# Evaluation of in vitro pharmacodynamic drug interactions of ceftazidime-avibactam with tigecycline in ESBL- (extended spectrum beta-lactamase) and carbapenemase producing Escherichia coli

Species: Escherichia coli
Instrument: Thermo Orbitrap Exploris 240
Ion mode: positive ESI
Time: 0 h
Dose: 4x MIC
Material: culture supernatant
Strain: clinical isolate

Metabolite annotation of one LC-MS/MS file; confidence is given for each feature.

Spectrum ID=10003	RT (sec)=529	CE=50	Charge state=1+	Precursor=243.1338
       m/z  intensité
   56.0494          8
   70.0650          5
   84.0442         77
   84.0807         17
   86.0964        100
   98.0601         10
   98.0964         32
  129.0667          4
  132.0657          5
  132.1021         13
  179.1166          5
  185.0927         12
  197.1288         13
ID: Fragment formulas: 98.0964 C6H12N+, 86.0964 C5H12N+, 84.0442 C4H6NO+. Composition C11H19N2O4+; not identified further. Estimated probability 1.00.

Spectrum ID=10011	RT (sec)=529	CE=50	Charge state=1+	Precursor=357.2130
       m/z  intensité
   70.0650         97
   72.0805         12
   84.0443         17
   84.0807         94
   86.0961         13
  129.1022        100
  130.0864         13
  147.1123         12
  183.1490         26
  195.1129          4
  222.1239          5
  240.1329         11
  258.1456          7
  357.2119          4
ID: Main product ions: 129.1022 C6H13N2O+, 70.0650 C4H8N+. Composition C16H29N4O5+; not identified further. Estimated probability 0.99.

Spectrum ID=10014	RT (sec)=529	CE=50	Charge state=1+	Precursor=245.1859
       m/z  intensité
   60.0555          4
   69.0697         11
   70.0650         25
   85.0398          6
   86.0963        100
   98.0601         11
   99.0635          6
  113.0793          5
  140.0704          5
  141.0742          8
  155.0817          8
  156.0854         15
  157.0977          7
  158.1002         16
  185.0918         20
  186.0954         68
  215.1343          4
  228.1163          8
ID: Assigned ions: 157.0977 C7H13N2O2+, 98.0601 C5H8NO+, 86.0963 C5H12N+, 85.0398 C3H5N2O+, 70.0650 C4H8N+, 69.0697 C5H9+. Likely formula C12H24N2O3 ([M+H]+, ion C12H25N2O3+). Estimated probability 0.99.
